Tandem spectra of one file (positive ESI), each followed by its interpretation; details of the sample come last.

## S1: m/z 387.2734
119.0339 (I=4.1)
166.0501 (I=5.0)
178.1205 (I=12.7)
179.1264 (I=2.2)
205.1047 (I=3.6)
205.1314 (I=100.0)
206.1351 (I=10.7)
Ion formula C20H36N4NaO2+; adduct and structure open. Estimated probability 0.98. Elutes at 2.9 min.
Annotated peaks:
  205.1314 C10H18N2NaO+
  178.1205 C9H17NNaO+

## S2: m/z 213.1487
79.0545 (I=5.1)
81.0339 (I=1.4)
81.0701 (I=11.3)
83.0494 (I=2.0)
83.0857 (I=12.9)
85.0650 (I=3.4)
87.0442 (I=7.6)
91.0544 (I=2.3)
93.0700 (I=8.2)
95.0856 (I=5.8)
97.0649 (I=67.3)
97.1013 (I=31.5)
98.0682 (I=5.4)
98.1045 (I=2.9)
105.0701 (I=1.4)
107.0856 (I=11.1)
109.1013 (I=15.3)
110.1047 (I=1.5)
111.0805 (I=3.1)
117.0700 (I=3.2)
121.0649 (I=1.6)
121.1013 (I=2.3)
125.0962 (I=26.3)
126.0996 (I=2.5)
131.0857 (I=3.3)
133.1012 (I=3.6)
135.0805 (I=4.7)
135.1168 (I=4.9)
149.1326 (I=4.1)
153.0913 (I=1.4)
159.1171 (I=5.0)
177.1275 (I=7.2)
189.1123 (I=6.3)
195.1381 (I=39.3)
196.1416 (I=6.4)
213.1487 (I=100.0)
Ion formula C12H21O3+; adduct and structure open. Estimated probability 1.00. Elutes at 2.9 min.
Annotated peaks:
  213.1487 precursor
  195.1381 C12H19O2+ (H2O lost)
  177.1275 C12H17O+ (2 H2O lost)
  159.1171 C12H15+ (3 H2O lost)
  149.1326 C11H17+ (CH2O2 + H2O lost)
  135.1168 C10H15+ (C2H6O3 lost)
  135.0805 C9H11O+ (C3H10O2 lost)
  133.1012 C10H13+ (C2H8O3 lost)
  131.0857 C10H11+ (C2H10O3 lost)
  125.0962 C8H13O+ (C4H8O2 lost)
  117.0700 C9H9+ (C3H12O3 lost)
  111.0805 C7H11O+
  109.1013 C8H13+
  107.0856 C8H11+
  97.1013 C7H13+
  97.0649 C6H9O+
  95.0856 C7H11+
  93.0700 C7H9+
  87.0442 C4H7O2+
  85.0650 C5H9O+
  83.0857 C6H11+
  81.0701 C6H9+
  79.0545 C6H7+

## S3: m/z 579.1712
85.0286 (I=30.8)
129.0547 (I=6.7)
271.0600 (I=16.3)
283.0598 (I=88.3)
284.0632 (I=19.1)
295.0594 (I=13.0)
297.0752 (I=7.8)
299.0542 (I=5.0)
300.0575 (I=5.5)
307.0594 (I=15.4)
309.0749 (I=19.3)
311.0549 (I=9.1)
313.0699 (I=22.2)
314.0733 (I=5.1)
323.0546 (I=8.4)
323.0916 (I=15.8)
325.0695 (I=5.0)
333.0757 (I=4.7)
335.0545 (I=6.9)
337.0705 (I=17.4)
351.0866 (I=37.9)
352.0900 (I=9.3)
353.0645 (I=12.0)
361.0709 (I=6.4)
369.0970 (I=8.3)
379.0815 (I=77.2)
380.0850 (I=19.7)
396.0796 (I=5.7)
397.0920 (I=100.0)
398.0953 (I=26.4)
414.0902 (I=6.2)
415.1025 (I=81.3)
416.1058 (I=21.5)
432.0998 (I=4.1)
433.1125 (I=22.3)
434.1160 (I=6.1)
C27H30O14, [M+H]+: isovitexin 2''-O-rhamnoside or an isomer (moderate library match). CC1OC(OC2C(c3c(O)cc4oc(-c5ccc(O)cc5)cc(=O)c4c3O)OC(CO)C(O)C2O)C(O)C(O)C1O Alternative with the same formula: Vitexin-2''-O-rhamnoside (CC1OC(OC2C(c3c(O)cc(O)c4c(=O)cc(-c5ccc(O)cc5)oc34)OC(CO)C(O)C2O)C(O)C(O)C1O). Elutes at 2.9 min.
Annotated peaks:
  433.1125 C21H21O10+
  415.1025 C21H19O9+
  397.0920 C21H17O8+
  351.0866 C20H15O6+
  337.0705 C19H13O6+
  325.0695 C18H13O6+
  323.0916 C19H15O5+
  313.0699 C17H13O6+
  309.0749 C18H13O5+
  307.0594 C18H11O5+
  297.0752 C17H13O5+
  295.0594 C17H11O5+
  283.0598 C16H11O5+
  271.0600 C15H11O5+
  129.0547 C6H9O3+
  85.0286 C4H5O2+

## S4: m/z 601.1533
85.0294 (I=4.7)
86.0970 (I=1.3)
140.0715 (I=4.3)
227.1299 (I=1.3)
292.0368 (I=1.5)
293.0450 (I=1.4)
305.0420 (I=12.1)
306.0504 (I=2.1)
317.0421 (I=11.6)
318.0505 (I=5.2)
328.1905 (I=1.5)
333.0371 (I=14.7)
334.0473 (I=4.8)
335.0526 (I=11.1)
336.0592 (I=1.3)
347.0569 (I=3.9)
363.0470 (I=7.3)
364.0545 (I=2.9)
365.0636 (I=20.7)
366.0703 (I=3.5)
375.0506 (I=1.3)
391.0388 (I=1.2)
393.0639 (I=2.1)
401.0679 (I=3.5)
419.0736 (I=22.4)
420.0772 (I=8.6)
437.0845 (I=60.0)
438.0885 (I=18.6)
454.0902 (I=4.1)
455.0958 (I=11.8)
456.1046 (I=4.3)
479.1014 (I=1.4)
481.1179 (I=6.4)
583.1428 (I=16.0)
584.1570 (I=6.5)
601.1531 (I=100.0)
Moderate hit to isovitexin 2''-O-rhamnoside, CC1OC(OC2C(c3c(O)cc4oc(-c5ccc(O)cc5)cc(=O)c4c3O)OC(CO)C(O)C2O)C(O)C(O)C1O; C27H30O14 as [M+Na]+. The formula is firmer than the structure. Elutes at 3.0 min.
Annotated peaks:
  601.1531 precursor
  583.1428 C27H28NaO13+ (H2O lost)
  455.0958 C21H20NaO10+
  437.0845 C21H18NaO9+
  419.0736 C21H16NaO8+
  401.0679 C14H18NaO12+
  347.0569 C11H16NaO11+
  335.0526 C17H12NaO6+
  305.0420 C16H10NaO5+
  293.0450 C17H9O5+
  85.0294 C4H5O2+

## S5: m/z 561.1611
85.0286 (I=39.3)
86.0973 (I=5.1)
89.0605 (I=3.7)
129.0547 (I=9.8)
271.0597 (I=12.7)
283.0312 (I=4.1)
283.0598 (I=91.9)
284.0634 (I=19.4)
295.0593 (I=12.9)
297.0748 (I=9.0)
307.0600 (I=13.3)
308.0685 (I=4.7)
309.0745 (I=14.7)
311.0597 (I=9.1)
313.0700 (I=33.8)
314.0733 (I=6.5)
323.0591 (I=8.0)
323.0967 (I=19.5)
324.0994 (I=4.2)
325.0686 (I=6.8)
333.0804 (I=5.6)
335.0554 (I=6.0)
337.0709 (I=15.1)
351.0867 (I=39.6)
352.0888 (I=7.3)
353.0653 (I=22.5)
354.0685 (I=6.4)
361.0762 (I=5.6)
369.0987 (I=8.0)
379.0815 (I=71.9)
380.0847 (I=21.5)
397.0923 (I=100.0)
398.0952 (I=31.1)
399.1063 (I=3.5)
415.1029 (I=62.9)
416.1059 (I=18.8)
[M+H]+ of C27H28O13: cassiaoccidentalin A, CC1OC(c2c(O)cc3oc(-c4ccc(O)cc4)cc(=O)c3c2O)C(OC2OC(C)C(O)C(O)C2O)C(=O)C1O, or an isomer much like it. Estimated probability 0.92. Elutes at 3.0 min.
Annotated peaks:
  415.1029 C21H19O9+
  397.0923 C21H17O8+
  379.0815 C21H15O7+
  369.0987 C20H17O7+
  361.0762 C14H17O11+
  353.0653 C19H13O7+
  351.0867 C20H15O6+
  337.0709 C19H13O6+
  335.0554 C19H11O6+
  333.0804 C13H17O10+
  323.0967 C12H19O10+
  313.0700 C17H13O6+
  311.0597 C10H15O11+
  309.0745 C18H13O5+
  307.0600 C18H11O5+
  297.0748 C17H13O5+
  295.0593 C17H11O5+
  283.0598 C16H11O5+
  283.0312 C8H11O11+
  271.0597 C15H11O5+
  129.0547 C6H9O3+
  85.0286 C4H5O2+
Ranked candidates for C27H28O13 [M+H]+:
  cassiaoccidentalin A, CC1OC(c2c(O)cc3oc(-c4ccc(O)cc4)cc(=O)c3c2O)C(OC2OC(C)C(O)C(O)C2O)C(=O)C1O: 0.17
  CC1OC(c2c(O)cc(O)c3c(=O)cc(-c4ccc(O)cc4)oc23)C(OC2OC(C)C(O)C(O)C2O)C(=O)C1O: 0.04
  none of these: 0.79

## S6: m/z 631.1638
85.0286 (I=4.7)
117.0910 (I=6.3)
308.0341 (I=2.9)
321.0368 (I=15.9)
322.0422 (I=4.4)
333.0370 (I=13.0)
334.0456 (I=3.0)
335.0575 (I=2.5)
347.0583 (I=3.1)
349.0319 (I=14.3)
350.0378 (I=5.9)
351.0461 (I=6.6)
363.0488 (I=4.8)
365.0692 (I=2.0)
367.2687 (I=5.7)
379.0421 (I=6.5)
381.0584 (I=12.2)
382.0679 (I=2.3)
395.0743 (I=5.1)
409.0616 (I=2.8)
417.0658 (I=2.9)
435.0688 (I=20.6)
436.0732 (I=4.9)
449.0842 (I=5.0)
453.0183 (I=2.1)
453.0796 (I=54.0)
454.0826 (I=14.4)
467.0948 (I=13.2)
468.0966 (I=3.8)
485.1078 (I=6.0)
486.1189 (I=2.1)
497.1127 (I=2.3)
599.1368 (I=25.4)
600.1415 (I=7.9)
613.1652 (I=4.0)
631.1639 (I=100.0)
Likely formula C28H32O15 ([M+Na]+, ion C28H32NaO15+). Estimated probability 0.98. Elutes at 3.0 min.
Annotated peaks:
  631.1639 precursor
  599.1368 C27H28NaO14+ (CH4O lost)
  467.0948 C22H20NaO10+
  453.0796 C21H18NaO10+
  449.0842 C22H18NaO9+
  435.0688 C21H16NaO9+
  379.0421 C18H12NaO8+
  363.0488 C18H12NaO7+
  351.0461 C17H12NaO7+
  349.0319 C17H10NaO7+
  347.0583 C11H16NaO11+
  335.0575 C10H16NaO11+
  333.0370 C17H10NaO6+
  321.0368 C16H10NaO6+
  117.0910 C6H13O2+
  85.0286 C4H5O2+

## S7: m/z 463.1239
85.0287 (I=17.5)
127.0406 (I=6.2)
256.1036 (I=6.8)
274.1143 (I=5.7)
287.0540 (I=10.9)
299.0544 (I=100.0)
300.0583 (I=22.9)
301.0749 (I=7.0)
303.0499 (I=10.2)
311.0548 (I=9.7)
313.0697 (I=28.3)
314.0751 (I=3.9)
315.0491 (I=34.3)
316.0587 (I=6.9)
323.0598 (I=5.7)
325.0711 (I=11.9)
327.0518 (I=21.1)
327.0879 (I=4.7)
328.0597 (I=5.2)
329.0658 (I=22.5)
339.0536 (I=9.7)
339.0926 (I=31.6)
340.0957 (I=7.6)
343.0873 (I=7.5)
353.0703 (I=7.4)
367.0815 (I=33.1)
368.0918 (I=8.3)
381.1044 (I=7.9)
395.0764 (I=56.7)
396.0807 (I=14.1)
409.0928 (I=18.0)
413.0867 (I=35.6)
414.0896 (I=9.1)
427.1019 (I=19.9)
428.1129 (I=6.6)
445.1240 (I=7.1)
Ion formula C22H23O11+; adduct and structure open. Estimated probability 0.99. Elutes at 3.0 min.
Annotated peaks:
  427.1019 C22H19O9+ (2 H2O lost)
  413.0867 C21H17O9+ (CH6O2 lost)
  409.0928 C22H17O8+ (3 H2O lost)
  395.0764 C21H15O8+ (CH8O3 lost)
  367.0815 C20H15O7+ (C2H8O4 lost)
  329.0658 C17H13O7+
  327.0879 C18H15O6+
  327.0518 C17H11O7+
  325.0711 C18H13O6+
  323.0598 C11H15O11+
  315.0491 C16H11O7+
  313.0697 C17H13O6+
  311.0548 C17H11O6+
  303.0499 C15H11O7+
  299.0544 C16H11O6+
  287.0540 C15H11O6+
  85.0287 C4H5O2+

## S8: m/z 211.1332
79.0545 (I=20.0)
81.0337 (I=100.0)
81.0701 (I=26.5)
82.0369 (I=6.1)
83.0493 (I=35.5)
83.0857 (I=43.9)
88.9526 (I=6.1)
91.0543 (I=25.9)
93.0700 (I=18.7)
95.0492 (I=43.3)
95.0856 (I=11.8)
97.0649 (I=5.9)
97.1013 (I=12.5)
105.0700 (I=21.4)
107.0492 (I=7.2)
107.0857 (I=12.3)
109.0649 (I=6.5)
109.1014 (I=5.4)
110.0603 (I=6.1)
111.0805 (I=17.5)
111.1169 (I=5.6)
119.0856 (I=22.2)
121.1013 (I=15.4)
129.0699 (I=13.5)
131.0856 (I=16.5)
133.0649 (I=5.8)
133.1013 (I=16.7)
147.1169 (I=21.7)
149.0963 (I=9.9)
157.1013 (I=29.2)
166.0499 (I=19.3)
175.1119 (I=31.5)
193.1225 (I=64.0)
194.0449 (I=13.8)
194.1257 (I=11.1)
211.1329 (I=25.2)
Ion formula C12H19O3+; adduct and structure open. Estimated probability 1.00. Elutes at 3.0 min.
Annotated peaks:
  211.1329 precursor
  193.1225 C12H17O2+ (H2O lost)
  175.1119 C12H15O+ (2 H2O lost)
  157.1013 C12H13+ (3 H2O lost)
  149.0963 C10H13O+ (C2H6O2 lost)
  147.1169 C11H15+ (CH2O2 + H2O lost)
  133.1013 C10H13+ (C2H6O3 lost)
  133.0649 C9H9O+ (C3H10O2 lost)
  131.0856 C10H11+ (C2H8O3 lost)
  129.0699 C10H9+ (C2H10O3 lost)
  121.1013 C9H13+ (C3H6O3 lost)
  119.0856 C9H11+ (C3H8O3 lost)
  111.1169 C8H15+
  111.0805 C7H11O+
  109.1014 C8H13+
  109.0649 C7H9O+
  107.0857 C8H11+
  107.0492 C7H7O+
  105.0700 C8H9+
  97.1013 C7H13+
  97.0649 C6H9O+
  95.0856 C7H11+
  95.0492 C6H7O+
  93.0700 C7H9+
  91.0543 C7H7+
  83.0857 C6H11+
  83.0493 C5H7O+
  81.0701 C6H9+
  81.0337 C5H5O+
  79.0545 C6H7+

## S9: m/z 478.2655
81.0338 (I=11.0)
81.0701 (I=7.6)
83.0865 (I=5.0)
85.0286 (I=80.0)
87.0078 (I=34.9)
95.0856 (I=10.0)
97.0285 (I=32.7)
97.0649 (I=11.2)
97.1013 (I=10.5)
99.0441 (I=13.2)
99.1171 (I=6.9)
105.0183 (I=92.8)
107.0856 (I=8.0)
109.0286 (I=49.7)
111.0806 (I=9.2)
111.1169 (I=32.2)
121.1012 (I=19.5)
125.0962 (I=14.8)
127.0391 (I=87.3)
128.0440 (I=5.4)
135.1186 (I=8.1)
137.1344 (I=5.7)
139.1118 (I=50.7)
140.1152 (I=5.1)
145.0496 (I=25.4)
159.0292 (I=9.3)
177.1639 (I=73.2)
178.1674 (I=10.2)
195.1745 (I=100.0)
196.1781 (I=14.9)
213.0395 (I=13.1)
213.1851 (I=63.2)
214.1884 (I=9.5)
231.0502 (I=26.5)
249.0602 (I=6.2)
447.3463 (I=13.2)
Likely formula C22H36O10 ([M+NH4]+, ion C22H40NO10+). Estimated probability 0.97. Elutes at 3.0 min.
Annotated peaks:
  249.0602 C9H13O8+
  231.0502 C9H11O7+
  213.1851 C13H25O2+
  213.0395 C9H9O6+
  195.1745 C13H23O+
  177.1639 C13H21+
  159.0292 C6H7O5+
  145.0496 C6H9O4+
  139.1118 C9H15O+
  127.0391 C6H7O3+
  125.0962 C8H13O+
  121.1012 C9H13+
  111.1169 C8H15+
  111.0806 C7H11O+
  109.0286 C6H5O2+
  107.0856 C8H11+
  105.0183 C3H5O4+
  99.1171 C7H15+
  99.0441 C5H7O2+
  97.1013 C7H13+
  97.0649 C6H9O+
  97.0285 C5H5O2+
  95.0856 C7H11+
  87.0078 C3H3O3+
  85.0286 C4H5O2+
  83.0865 C6H11+
  81.0701 C6H9+
  81.0338 C5H5O+

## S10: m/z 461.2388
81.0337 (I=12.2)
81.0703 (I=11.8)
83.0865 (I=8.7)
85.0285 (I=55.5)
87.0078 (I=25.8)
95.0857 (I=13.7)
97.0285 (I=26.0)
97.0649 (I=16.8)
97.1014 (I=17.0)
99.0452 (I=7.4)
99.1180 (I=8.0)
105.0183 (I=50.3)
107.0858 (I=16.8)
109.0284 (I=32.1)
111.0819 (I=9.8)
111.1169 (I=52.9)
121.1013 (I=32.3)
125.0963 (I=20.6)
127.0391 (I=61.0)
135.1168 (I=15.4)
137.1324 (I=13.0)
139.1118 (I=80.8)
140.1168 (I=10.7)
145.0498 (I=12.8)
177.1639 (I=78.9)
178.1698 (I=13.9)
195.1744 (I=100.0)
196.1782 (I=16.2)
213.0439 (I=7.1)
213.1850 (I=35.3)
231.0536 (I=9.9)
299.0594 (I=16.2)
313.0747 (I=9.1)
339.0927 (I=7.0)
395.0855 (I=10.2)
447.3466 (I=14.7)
Likely formula C22H36O10 ([M+H]+, ion C22H37O10+). Estimated probability 0.97. Elutes at 3.0 min.
Annotated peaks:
  213.1850 C13H25O2+
  195.1744 C13H23O+
  177.1639 C13H21+
  145.0498 C6H9O4+
  139.1118 C9H15O+
  137.1324 C10H17+
  135.1168 C10H15+
  127.0391 C6H7O3+
  125.0963 C8H13O+
  121.1013 C9H13+
  111.1169 C8H15+
  109.0284 C6H5O2+
  107.0858 C8H11+
  105.0183 C3H5O4+
  97.1014 C7H13+
  97.0649 C6H9O+
  97.0285 C5H5O2+
  95.0857 C7H11+
  87.0078 C3H3O3+
  85.0285 C4H5O2+
  83.0865 C6H11+
  81.0703 C6H9+
  81.0337 C5H5O+
Ranked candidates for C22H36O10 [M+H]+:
  CC(CCC1C(C)CC(=O)CC1(C)C)OC1OC(COC(=O)CC(=O)O)C(O)C(O)C1O (in silico): 0.10
  none of these: 0.90

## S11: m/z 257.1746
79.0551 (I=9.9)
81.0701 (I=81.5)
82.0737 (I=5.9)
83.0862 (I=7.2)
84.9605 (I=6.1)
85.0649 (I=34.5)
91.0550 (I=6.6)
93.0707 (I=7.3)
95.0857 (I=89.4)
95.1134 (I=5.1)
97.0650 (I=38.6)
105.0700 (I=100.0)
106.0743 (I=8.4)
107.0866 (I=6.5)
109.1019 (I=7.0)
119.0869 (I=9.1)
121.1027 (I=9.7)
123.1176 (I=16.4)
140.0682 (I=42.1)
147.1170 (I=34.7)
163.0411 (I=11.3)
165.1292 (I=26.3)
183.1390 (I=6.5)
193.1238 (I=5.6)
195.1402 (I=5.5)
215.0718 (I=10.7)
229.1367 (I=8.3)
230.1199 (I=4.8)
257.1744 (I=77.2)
Likely formula C14H24O4 ([M+H]+, ion C14H25O4+). Estimated probability 0.85. Elutes at 3.1 min.
Annotated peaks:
  257.1744 precursor
  183.1390 C11H19O2+ (C3H6O2 lost)
  147.1170 C11H15+
  123.1176 C9H15+
  109.1019 C8H13+
  105.0700 C8H9+
  97.0650 C6H9O+
  95.0857 C7H11+
  93.0707 C7H9+
  91.0550 C7H7+
  85.0649 C5H9O+
  83.0862 C6H11+
  81.0701 C6H9+
  79.0551 C6H7+

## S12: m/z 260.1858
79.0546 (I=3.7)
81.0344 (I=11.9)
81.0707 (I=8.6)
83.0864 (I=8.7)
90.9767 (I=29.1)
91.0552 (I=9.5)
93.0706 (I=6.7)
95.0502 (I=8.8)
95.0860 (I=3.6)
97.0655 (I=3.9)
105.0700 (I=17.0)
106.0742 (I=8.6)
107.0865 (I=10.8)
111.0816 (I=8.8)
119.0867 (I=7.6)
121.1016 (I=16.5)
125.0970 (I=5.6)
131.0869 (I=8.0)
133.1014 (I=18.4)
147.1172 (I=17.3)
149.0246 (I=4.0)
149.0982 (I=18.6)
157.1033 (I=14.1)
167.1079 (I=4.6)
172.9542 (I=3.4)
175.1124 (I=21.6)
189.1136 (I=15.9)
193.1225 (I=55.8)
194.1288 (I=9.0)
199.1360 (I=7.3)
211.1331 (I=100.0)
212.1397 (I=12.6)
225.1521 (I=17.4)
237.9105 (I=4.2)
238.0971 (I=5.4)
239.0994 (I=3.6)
Likely formula C13H22O4 ([M+NH4]+, ion C13H26NO4+). Estimated probability 0.98. Elutes at 3.1 min.
Annotated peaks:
  211.1331 C12H19O3+ (CH7NO lost)
  193.1225 C12H17O2+ (CH9NO2 lost)
  175.1124 C12H15O+ (CH11NO3 lost)
  147.1172 C11H15+
  133.1014 C10H13+
  125.0970 C8H13O+
  121.1016 C9H13+
  107.0865 C8H11+
  105.0700 C8H9+
  93.0706 C7H9+
  91.0552 C7H7+
  83.0864 C6H11+
  81.0707 C6H9+
  81.0344 C5H5O+

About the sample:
Organism or sample type: Zea mays with Bacillus subtilis
Mass spectrometer: Q-Exactive
Preparation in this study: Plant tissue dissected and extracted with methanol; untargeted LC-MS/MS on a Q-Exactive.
Treatment: Bacillus subtilis inoculation
Extract: methanol
Material: corn plant tissue
Title: Corn-Bacillus Interaction V
Accession: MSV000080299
